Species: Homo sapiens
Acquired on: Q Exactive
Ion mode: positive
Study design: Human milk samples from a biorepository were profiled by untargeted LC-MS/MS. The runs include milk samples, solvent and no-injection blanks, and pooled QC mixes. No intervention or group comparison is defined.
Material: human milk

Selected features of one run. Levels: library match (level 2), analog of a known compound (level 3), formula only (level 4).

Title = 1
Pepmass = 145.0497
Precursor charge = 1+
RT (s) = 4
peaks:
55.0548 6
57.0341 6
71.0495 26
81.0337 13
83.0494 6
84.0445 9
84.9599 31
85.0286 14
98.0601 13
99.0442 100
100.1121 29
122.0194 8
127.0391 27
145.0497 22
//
Composition C6H9O4+; not identified further.
Peak assignments: 145.0497: C6H9O4+ precursor; 127.0391: C6H7O3+ (loss of H2O); 99.0442: C5H7O2+ (loss of CH2O2); 85.0286: C4H5O2+ (loss of C2H4O2); 83.0494: C5H7O+ (loss of CH2O3); 81.0337: C5H5O+ (loss of CH2O2 + H2O); 71.0495: C4H7O+ (loss of C2H2O3); 57.0341: C3H5O+ (loss of C3H4O3); 55.0548: C4H7+ (loss of C2H2O4)

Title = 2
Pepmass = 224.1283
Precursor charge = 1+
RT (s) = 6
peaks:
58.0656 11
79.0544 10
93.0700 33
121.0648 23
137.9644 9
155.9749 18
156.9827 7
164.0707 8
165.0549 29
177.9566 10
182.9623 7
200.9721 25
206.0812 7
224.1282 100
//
Composition C12H18NO3+; not identified further.
Peak assignments: 224.1282: C12H18NO3+ precursor; 165.0549: C9H9O3+ (loss of C3H9N); 164.0707: C9H10NO2+ (loss of C3H8O); 121.0648: C8H9O+; 93.0700: C7H9+; 79.0544: C6H7+; 58.0656: C3H8N+

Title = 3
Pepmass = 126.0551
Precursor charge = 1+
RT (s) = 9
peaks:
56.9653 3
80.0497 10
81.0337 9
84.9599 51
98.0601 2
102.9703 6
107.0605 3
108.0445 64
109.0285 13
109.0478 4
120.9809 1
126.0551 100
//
Likely formula C6H7NO2 ([M+H]+, ion C6H8NO2+). Likely class: Phenols.
Structure candidates for C6H7NO2 [M+H]+, most likely first: 4-aminobenzene-1,3-diol, Nc1ccc(O)cc1O, p=11%; 4-Aminocatechol, Nc1ccc(O)c(O)c1, p=11%; 3-aminobenzene-1,2-diol, Nc1cccc(O)c1O, p=7%; 2-aminobenzene-1,3-diol, Nc1c(O)cccc1O, p=5%; aminohydroquinone, Nc1cc(O)ccc1O, p=4%; not listed, p=62%
Peak assignments: 126.0551: C6H8NO2+ precursor; 109.0285: C6H5O2+ (loss of NH3); 108.0445: C6H6NO+ (loss of H2O); 81.0337: C5H5O+ (loss of CH3NO); 80.0497: C5H6N+ (loss of CH2O2)

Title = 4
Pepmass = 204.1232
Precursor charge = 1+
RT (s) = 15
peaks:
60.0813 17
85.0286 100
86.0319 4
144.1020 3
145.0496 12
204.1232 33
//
Putatively Acetylcarnitine (C9H18NO4, [M]+): CC(=O)OC(CC(=O)O)C[N+](C)(C)C. Belongs to Lipids and lipid-like molecules > Fatty Acyls.
Peak assignments: 204.1232: C9H18NO4+ precursor; 145.0496: C6H9O4+ from *CC(CC(=O)O)OC(C)=O; 144.1020: C7H14NO2+ (loss of C2H4O2); 85.0286: C4H5O2+ acylcarnitine marker; 60.0813: C3H10N+ protonated trimethylamine

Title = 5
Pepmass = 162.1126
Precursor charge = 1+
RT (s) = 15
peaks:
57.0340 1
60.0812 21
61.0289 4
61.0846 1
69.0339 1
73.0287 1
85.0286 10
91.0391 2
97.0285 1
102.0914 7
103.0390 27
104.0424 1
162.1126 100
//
Composition C7H16NO3+; not identified further.
Peak assignments: 162.1126: C7H16NO3+ precursor; 103.0390: C4H7O3+ (loss of C3H9N); 102.0914: C5H12NO+ (loss of C2H4O2); 91.0391: C3H7O3+ (loss of C4H9N); 85.0286: C4H5O2+ (loss of C3H11NO); 73.0287: C3H5O2+ (loss of C4H11NO); 61.0289: C2H5O2+; 60.0812: C3H10N+

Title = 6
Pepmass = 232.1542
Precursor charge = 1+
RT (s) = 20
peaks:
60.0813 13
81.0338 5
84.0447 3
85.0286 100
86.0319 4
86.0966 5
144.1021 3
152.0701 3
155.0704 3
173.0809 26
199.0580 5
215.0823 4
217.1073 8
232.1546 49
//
C11H21NO4, seen as [M+H]+: CAR 4:0. Compound class: acylcarnitine.
Peak assignments: 232.1546: C11H22NO4+ precursor; 173.0809: C8H13O4+ (loss of C3H9N); 144.1021: C7H14NO2+ (loss of C4H8O2); 85.0286: C4H5O2+; 60.0813: C3H10N+

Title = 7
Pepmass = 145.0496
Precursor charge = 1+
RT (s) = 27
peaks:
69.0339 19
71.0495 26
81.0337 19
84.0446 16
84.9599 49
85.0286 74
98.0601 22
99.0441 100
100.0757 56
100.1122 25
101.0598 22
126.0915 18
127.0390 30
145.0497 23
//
Composition C6H9O4+; not identified further.
Peak assignments: 145.0497: C6H9O4+ precursor; 127.0390: C6H7O3+ (loss of H2O); 101.0598: C5H9O2+ (loss of CO2); 99.0441: C5H7O2+ (loss of CH2O2); 85.0286: C4H5O2+ (loss of C2H4O2); 81.0337: C5H5O+ (loss of CH2O2 + H2O); 71.0495: C4H7O+ (loss of C2H2O3); 69.0339: C4H5O+ (loss of C2H4O3)

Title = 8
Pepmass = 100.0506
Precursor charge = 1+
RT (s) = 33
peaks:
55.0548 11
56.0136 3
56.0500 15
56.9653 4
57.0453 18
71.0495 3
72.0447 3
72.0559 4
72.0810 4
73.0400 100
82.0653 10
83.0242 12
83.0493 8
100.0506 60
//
Likely formula C3H5N3O ([M+H]+, ion C3H6N3O+).
Structure candidates for C3H5N3O [M+H]+, most likely first: cyanomethylurea, N#CCNC(N)=O, p=13%; 5-amino-1H-imidazol-4-ol, Nc1[nH]cnc1O, p=7%; N=C1OC(=N)C1N (in silico), p=6%; 4-amino-1,3-dihydroimidazol-2-one, Nc1c[nH]c(=O)[nH]1, p=5%; 2,5-dihydro-1H-1,3,5-triazin-6-one, O=C1NC=NCN1, p=5%; not listed, p=64%
Peak assignments: 100.0506: C3H6N3O+ precursor; 83.0242: C3H3N2O+ (loss of NH3); 73.0400: C2H5N2O+ (loss of HCN); 57.0453: C2H5N2+ (loss of HNCO)

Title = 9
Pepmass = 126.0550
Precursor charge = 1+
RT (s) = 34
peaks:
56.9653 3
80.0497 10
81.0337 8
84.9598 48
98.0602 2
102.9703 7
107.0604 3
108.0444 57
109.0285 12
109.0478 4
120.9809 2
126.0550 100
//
Likely formula C6H7NO2 ([M+H]+, ion C6H8NO2+). Likely class: Phenols.
Structure candidates for C6H7NO2 [M+H]+, most likely first: 4-aminobenzene-1,3-diol, Nc1ccc(O)cc1O, p=11%; 4-Aminocatechol, Nc1ccc(O)c(O)c1, p=11%; 3-aminobenzene-1,2-diol, Nc1cccc(O)c1O, p=7%; 2-aminobenzene-1,3-diol, Nc1c(O)cccc1O, p=5%; aminohydroquinone, Nc1cc(O)ccc1O, p=4%; not listed, p=62%
Peak assignments: 126.0550: C6H8NO2+ precursor; 109.0285: C6H5O2+ (loss of NH3); 108.0444: C6H6NO+ (loss of H2O); 81.0337: C5H5O+ (loss of CH3NO); 80.0497: C5H6N+ (loss of CH2O2)

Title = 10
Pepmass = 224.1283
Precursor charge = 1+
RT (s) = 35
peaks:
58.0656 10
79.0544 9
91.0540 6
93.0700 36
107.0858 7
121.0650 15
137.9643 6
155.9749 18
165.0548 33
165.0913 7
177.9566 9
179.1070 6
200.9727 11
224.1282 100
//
Composition C12H18NO3+; not identified further.
Peak assignments: 224.1282: C12H18NO3+ precursor; 179.1070: C11H15O2+ (loss of CH3NO); 165.0913: C10H13O2+ (loss of C2H5NO); 165.0548: C9H9O3+ (loss of C3H9N); 121.0650: C8H9O+; 107.0858: C8H11+; 93.0700: C7H9+; 91.0540: C7H7+; 79.0544: C6H7+; 58.0656: C3H8N+

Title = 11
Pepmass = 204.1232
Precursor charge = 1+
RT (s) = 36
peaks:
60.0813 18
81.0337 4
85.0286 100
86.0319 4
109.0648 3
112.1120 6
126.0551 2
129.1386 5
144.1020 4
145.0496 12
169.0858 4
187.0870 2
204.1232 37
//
[M]+ of Acetylcarnitine (C9H18NO4); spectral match. C(C)(=O)OC(CC(=O)O)C[N+](C)(C)C. Class: Fatty Acyls.
Peak assignments: 204.1232: C9H18NO4+ precursor; 145.0496: C6H9O4+ from *CC(CC(=O)O)OC(C)=O; 144.1020: C7H14NO2+ (loss of C2H4O2); 85.0286: C4H5O2+ acylcarnitine marker; 60.0813: C3H10N+ protonated trimethylamine

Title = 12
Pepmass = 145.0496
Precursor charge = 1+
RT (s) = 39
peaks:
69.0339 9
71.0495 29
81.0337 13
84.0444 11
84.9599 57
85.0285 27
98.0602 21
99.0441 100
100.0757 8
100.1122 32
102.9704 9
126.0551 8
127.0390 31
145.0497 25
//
Composition C6H9O4+; not identified further.
Peak assignments: 145.0497: C6H9O4+ precursor; 127.0390: C6H7O3+ (loss of H2O); 99.0441: C5H7O2+ (loss of CH2O2); 85.0285: C4H5O2+ (loss of C2H4O2); 81.0337: C5H5O+ (loss of CH2O2 + H2O); 71.0495: C4H7O+ (loss of C2H2O3); 69.0339: C4H5O+ (loss of C2H4O3)

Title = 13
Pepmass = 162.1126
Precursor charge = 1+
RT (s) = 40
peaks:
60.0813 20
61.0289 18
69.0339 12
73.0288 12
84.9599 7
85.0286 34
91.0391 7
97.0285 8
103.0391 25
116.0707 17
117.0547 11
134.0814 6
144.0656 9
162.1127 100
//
Composition C7H16NO3+; not identified further.
Peak assignments: 162.1127: C7H16NO3+ precursor; 134.0814: C5H12NO3+ (loss of C2H4); 117.0547: C5H9O3+ (loss of C2H7N); 116.0707: C5H10NO2+ (loss of C2H6O); 103.0391: C4H7O3+ (loss of C3H9N); 91.0391: C3H7O3+ (loss of C4H9N); 85.0286: C4H5O2+ (loss of C3H11NO); 73.0288: C3H5O2+ (loss of C4H11NO); 69.0339: C4H5O+ (loss of C3H11NO2); 61.0289: C2H5O2+; 60.0813: C3H10N+

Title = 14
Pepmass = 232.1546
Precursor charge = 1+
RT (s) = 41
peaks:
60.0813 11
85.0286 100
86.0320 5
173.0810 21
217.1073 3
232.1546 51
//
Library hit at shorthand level: CAR 4:0 | C11H21NO4 | [M+H]+. Belongs to acylcarnitine.
Peak assignments: 232.1546: C11H22NO4+ precursor; 173.0810: C8H13O4+ (loss of C3H9N); 85.0286: C4H5O2+; 60.0813: C3H10N+

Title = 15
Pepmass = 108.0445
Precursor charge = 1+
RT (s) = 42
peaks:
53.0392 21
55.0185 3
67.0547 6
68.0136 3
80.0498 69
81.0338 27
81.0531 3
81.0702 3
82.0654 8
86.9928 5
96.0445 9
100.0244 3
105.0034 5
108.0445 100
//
Composition C6H6NO+; not identified further.
Structure candidates, most likely first: 3-amino-4-hydroxycyclohexa-2,5-dien-1-one, NC1=CC(=O)C=CC1O as [M+H-H2O]+, p=18%; Pyridine-3-carbaldehyde, O=Cc1cccnc1 as [M+H]+, p=5%; not listed, p=77%
Peak assignments: 108.0445: C6H6NO+ precursor; 81.0338: C5H5O+ (loss of HCN); 80.0498: C5H6N+ (loss of CO); 68.0136: C3H2NO+ (loss of C3H4); 55.0185: C3H3O+ (loss of C3H3N); 53.0392: C4H5+ (loss of C2HNO)

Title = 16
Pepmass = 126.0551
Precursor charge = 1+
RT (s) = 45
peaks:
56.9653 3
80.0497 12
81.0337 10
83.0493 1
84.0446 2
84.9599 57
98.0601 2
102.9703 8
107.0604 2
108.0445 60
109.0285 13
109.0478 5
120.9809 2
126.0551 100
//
Likely formula C6H7NO2 ([M+H]+, ion C6H8NO2+). Likely class: Phenols.
Structure candidates for C6H7NO2 [M+H]+, most likely first: 4-aminobenzene-1,3-diol, Nc1ccc(O)cc1O, p=11%; 4-Aminocatechol, Nc1ccc(O)c(O)c1, p=11%; 3-aminobenzene-1,2-diol, Nc1cccc(O)c1O, p=7%; 2-aminobenzene-1,3-diol, Nc1c(O)cccc1O, p=5%; aminohydroquinone, Nc1cc(O)ccc1O, p=4%; not listed, p=62%
Peak assignments: 126.0551: C6H8NO2+ precursor; 109.0285: C6H5O2+ (loss of NH3); 108.0445: C6H6NO+ (loss of H2O); 81.0337: C5H5O+ (loss of CH3NO); 80.0497: C5H6N+ (loss of CH2O2)

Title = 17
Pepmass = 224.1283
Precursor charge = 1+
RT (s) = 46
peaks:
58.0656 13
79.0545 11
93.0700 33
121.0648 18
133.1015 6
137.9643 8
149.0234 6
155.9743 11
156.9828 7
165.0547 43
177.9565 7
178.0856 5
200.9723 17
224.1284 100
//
Composition C12H18NO3+; not identified further.
Peak assignments: 224.1284: C12H18NO3+ precursor; 178.0856: C10H12NO2+ (loss of C2H6O); 165.0547: C9H9O3+ (loss of C3H9N); 133.1015: C10H13+ (loss of C2H5NO3); 121.0648: C8H9O+; 93.0700: C7H9+; 79.0545: C6H7+; 58.0656: C3H8N+

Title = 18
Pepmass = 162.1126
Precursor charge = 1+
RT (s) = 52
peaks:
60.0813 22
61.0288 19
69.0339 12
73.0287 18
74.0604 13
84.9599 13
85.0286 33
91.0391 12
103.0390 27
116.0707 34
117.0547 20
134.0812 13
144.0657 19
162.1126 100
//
Composition C7H16NO3+; not identified further.
Peak assignments: 162.1126: C7H16NO3+ precursor; 134.0812: C5H12NO3+ (loss of C2H4); 117.0547: C5H9O3+ (loss of C2H7N); 116.0707: C5H10NO2+ (loss of C2H6O); 103.0390: C4H7O3+ (loss of C3H9N); 91.0391: C3H7O3+ (loss of C4H9N); 85.0286: C4H5O2+ (loss of C3H11NO); 74.0604: C3H8NO+ (loss of C4H8O2); 73.0287: C3H5O2+ (loss of C4H11NO); 69.0339: C4H5O+ (loss of C3H11NO2); 61.0288: C2H5O2+; 60.0813: C3H10N+

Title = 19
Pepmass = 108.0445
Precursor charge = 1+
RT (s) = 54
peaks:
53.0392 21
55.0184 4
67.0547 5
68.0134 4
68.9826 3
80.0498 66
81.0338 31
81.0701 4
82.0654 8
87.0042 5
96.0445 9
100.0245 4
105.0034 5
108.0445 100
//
Composition C6H6NO+; not identified further.
Structure candidates, most likely first: 3-amino-4-hydroxycyclohexa-2,5-dien-1-one, NC1=CC(=O)C=CC1O as [M+H-H2O]+, p=18%; Pyridine-3-carbaldehyde, O=Cc1cccnc1 as [M+H]+, p=5%; not listed, p=77%
Peak assignments: 108.0445: C6H6NO+ precursor; 81.0338: C5H5O+ (loss of HCN); 80.0498: C5H6N+ (loss of CO); 68.0134: C3H2NO+ (loss of C3H4); 55.0184: C3H3O+ (loss of C3H3N); 53.0392: C4H5+ (loss of C2HNO)

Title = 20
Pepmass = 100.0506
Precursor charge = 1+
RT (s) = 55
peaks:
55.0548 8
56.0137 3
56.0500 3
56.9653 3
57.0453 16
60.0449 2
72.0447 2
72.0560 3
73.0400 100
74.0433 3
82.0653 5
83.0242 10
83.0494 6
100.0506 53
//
Likely formula C3H5N3O ([M+H]+, ion C3H6N3O+).
Structure candidates for C3H5N3O [M+H]+, most likely first: cyanomethylurea, N#CCNC(N)=O, p=13%; 5-amino-1H-imidazol-4-ol, Nc1[nH]cnc1O, p=7%; N=C1OC(=N)C1N (in silico), p=6%; 4-amino-1,3-dihydroimidazol-2-one, Nc1c[nH]c(=O)[nH]1, p=5%; 2,5-dihydro-1H-1,3,5-triazin-6-one, O=C1NC=NCN1, p=5%; not listed, p=64%
Peak assignments: 100.0506: C3H6N3O+ precursor; 83.0242: C3H3N2O+ (loss of NH3); 73.0400: C2H5N2O+ (loss of HCN); 57.0453: C2H5N2+ (loss of HNCO)

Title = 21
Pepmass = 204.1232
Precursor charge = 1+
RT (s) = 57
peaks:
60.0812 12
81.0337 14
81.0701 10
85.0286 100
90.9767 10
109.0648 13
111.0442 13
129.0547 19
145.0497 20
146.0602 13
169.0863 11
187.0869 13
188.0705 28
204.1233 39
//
Composition C9H18NO4+; not identified further.
Peak assignments: 204.1233: C9H18NO4+ precursor; 169.0863: C9H13O3+ (loss of H2O + NH3); 145.0497: C6H9O4+ (loss of C3H9N); 129.0547: C6H9O3+ (loss of C3H9NO); 111.0442: C6H7O2+ (loss of C3H11NO2); 109.0648: C7H9O+ (loss of C2H9NO3); 85.0286: C4H5O2+; 81.0701: C6H9+; 81.0337: C5H5O+; 60.0812: C3H10N+

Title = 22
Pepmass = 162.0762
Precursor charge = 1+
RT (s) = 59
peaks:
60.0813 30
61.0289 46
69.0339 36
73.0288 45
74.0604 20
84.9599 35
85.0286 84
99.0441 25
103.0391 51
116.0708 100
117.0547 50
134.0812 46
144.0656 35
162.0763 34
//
Composition C6H12NO4+; not identified further.
Peak assignments: 162.0763: C6H12NO4+ precursor; 144.0656: C6H10NO3+ (loss of H2O); 134.0812: C5H12NO3+ (loss of CO); 117.0547: C5H9O3+ (loss of CH3NO); 116.0708: C5H10NO2+ (loss of CH2O2); 103.0391: C4H7O3+ (loss of C2H5NO); 99.0441: C5H7O2+ (loss of CH5NO2); 85.0286: C4H5O2+ (loss of C2H7NO2); 74.0604: C3H8NO+ (loss of C3H4O3); 73.0288: C3H5O2+ (loss of C3H7NO2); 69.0339: C4H5O+ (loss of C2H7NO3); 61.0289: C2H5O2+; 60.0813: C3H10N+

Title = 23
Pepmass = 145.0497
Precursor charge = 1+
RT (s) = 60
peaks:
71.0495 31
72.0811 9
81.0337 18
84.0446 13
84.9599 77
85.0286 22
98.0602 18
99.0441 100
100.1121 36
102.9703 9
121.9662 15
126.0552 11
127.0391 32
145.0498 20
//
Composition C6H9O4+; not identified further.
Peak assignments: 145.0498: C6H9O4+ precursor; 127.0391: C6H7O3+ (loss of H2O); 99.0441: C5H7O2+ (loss of CH2O2); 85.0286: C4H5O2+ (loss of C2H4O2); 81.0337: C5H5O+ (loss of CH2O2 + H2O); 71.0495: C4H7O+ (loss of C2H2O3)

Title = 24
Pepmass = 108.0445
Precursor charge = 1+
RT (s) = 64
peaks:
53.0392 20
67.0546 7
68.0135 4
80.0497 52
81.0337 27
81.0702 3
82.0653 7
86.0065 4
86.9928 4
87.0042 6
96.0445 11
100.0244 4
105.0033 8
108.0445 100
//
Composition C6H6NO+; not identified further.
Structure candidates, most likely first: 3-amino-4-hydroxycyclohexa-2,5-dien-1-one, NC1=CC(=O)C=CC1O as [M+H-H2O]+, p=18%; Pyridine-3-carbaldehyde, O=Cc1cccnc1 as [M+H]+, p=5%; not listed, p=77%
Peak assignments: 108.0445: C6H6NO+ precursor; 81.0337: C5H5O+ (loss of HCN); 80.0497: C5H6N+ (loss of CO); 68.0135: C3H2NO+ (loss of C3H4); 53.0392: C4H5+ (loss of C2HNO)

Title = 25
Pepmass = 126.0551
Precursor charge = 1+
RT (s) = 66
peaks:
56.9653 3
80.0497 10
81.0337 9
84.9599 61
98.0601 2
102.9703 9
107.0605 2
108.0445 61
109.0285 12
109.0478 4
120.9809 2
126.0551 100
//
Likely formula C6H7NO2 ([M+H]+, ion C6H8NO2+). Likely class: Phenols.
Structure candidates for C6H7NO2 [M+H]+, most likely first: 4-aminobenzene-1,3-diol, Nc1ccc(O)cc1O, p=11%; 4-Aminocatechol, Nc1ccc(O)c(O)c1, p=11%; 3-aminobenzene-1,2-diol, Nc1cccc(O)c1O, p=7%; 2-aminobenzene-1,3-diol, Nc1c(O)cccc1O, p=5%; aminohydroquinone, Nc1cc(O)ccc1O, p=4%; not listed, p=62%
Peak assignments: 126.0551: C6H8NO2+ precursor; 109.0285: C6H5O2+ (loss of NH3); 108.0445: C6H6NO+ (loss of H2O); 81.0337: C5H5O+ (loss of CH3NO); 80.0497: C5H6N+ (loss of CH2O2)

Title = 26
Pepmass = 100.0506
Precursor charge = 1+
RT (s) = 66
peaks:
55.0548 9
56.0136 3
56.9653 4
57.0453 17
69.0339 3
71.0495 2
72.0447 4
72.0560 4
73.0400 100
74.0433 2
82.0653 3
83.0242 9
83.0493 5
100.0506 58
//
Likely formula C3H5N3O ([M+H]+, ion C3H6N3O+).
Structure candidates for C3H5N3O [M+H]+, most likely first: cyanomethylurea, N#CCNC(N)=O, p=13%; 5-amino-1H-imidazol-4-ol, Nc1[nH]cnc1O, p=7%; N=C1OC(=N)C1N (in silico), p=6%; 4-amino-1,3-dihydroimidazol-2-one, Nc1c[nH]c(=O)[nH]1, p=5%; 2,5-dihydro-1H-1,3,5-triazin-6-one, O=C1NC=NCN1, p=5%; not listed, p=64%
Peak assignments: 100.0506: C3H6N3O+ precursor; 83.0242: C3H3N2O+ (loss of NH3); 73.0400: C2H5N2O+ (loss of HCN); 57.0453: C2H5N2+ (loss of HNCO)

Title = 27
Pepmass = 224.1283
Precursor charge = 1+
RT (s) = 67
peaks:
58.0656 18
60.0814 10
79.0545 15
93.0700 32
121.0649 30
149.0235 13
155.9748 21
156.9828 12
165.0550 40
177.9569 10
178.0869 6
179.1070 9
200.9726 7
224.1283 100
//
Composition C12H18NO3+; not identified further.
Peak assignments: 224.1283: C12H18NO3+ precursor; 179.1070: C11H15O2+ (loss of CH3NO); 178.0869: C10H12NO2+ (loss of C2H6O); 165.0550: C9H9O3+ (loss of C3H9N); 121.0649: C8H9O+; 93.0700: C7H9+; 79.0545: C6H7+; 60.0814: C3H10N+; 58.0656: C3H8N+

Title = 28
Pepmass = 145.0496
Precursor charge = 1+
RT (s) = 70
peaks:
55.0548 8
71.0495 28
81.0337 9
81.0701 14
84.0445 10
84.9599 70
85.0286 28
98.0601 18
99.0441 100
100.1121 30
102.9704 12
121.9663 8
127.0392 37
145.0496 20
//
Composition C6H9O4+; not identified further.
Peak assignments: 145.0496: C6H9O4+ precursor; 127.0392: C6H7O3+ (loss of H2O); 99.0441: C5H7O2+ (loss of CH2O2); 85.0286: C4H5O2+ (loss of C2H4O2); 81.0337: C5H5O+ (loss of CH2O2 + H2O); 71.0495: C4H7O+ (loss of C2H2O3); 55.0548: C4H7+ (loss of C2H2O4)

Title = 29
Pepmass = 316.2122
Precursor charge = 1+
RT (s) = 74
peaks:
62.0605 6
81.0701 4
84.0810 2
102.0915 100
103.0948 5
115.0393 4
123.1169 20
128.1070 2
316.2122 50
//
Likely formula C16H29NO5 ([M+H]+, ion C16H30NO5+). Likely class: Fatty Acyls.
Structure candidates for C16H29NO5 [M+H]+, most likely first: COC(=O)CCC(=O)OCCN1C(C)(C)CC(O)CC1(C)C, p=11%; CC1(C)CC(OC(=O)CCCC(=O)O)CC(C)(C)N1CCO (in silico), p=3%; COC(=O)CCC(=O)OC1CC(C)(C)N(CCO)C(C)(C)C1 (in silico), p=3%; not listed, p=83%
Peak assignments: 316.2122: C16H30NO5+ precursor; 123.1169: C9H15+; 115.0393: C5H7O3+; 102.0915: C5H12NO+; 62.0605: C2H8NO+

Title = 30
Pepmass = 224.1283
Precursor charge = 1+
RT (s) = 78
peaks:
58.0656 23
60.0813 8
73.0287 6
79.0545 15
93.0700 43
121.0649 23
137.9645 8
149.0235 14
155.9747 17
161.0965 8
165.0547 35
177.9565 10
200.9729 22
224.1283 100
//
Composition C12H18NO3+; not identified further.
Peak assignments: 224.1283: C12H18NO3+ precursor; 165.0547: C9H9O3+ (loss of C3H9N); 161.0965: C11H13O+ (loss of CH5NO2); 121.0649: C8H9O+; 93.0700: C7H9+; 79.0545: C6H7+; 73.0287: C3H5O2+; 60.0813: C3H10N+; 58.0656: C3H8N+

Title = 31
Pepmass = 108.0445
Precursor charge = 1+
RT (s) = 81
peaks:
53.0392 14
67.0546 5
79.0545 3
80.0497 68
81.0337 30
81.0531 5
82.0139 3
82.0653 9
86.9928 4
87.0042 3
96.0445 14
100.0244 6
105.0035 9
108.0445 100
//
Composition C6H6NO+; not identified further.
Structure candidates, most likely first: 3-amino-4-hydroxycyclohexa-2,5-dien-1-one, NC1=CC(=O)C=CC1O as [M+H-H2O]+, p=18%; Pyridine-3-carbaldehyde, O=Cc1cccnc1 as [M+H]+, p=5%; not listed, p=77%
Peak assignments: 108.0445: C6H6NO+ precursor; 81.0337: C5H5O+ (loss of HCN); 80.0497: C5H6N+ (loss of CO); 53.0392: C4H5+ (loss of C2HNO)

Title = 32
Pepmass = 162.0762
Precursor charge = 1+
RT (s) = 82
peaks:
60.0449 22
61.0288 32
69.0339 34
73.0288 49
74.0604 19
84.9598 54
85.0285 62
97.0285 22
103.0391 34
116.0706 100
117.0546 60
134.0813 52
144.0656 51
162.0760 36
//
Composition C6H12NO4+; not identified further.
Peak assignments: 162.0760: C6H12NO4+ precursor; 144.0656: C6H10NO3+ (loss of H2O); 134.0813: C5H12NO3+ (loss of CO); 117.0546: C5H9O3+ (loss of CH3NO); 116.0706: C5H10NO2+ (loss of CH2O2); 103.0391: C4H7O3+ (loss of C2H5NO); 97.0285: C5H5O2+ (loss of CH7NO2); 85.0285: C4H5O2+ (loss of C2H7NO2); 74.0604: C3H8NO+ (loss of C3H4O3); 73.0288: C3H5O2+ (loss of C3H7NO2); 69.0339: C4H5O+ (loss of C2H7NO3); 61.0288: C2H5O2+; 60.0449: C2H6NO+

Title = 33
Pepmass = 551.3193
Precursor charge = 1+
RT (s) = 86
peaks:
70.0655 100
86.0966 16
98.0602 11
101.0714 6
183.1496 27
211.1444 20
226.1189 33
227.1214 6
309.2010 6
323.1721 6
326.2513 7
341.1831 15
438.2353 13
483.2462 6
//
Likely formula C26H42N6O7 ([M+H]+, ion C26H43N6O7+). Likely class: Polypeptides.
Peak assignments: 438.2353: C20H32N5O6+; 341.1831: C15H25N4O5+; 323.1721: C15H23N4O4+; 226.1189: C10H16N3O3+; 211.1444: C11H19N2O2+; 183.1496: C10H19N2O+; 101.0714: C4H9N2O+; 98.0602: C5H8NO+; 86.0966: C5H12N+; 70.0655: C4H8N+
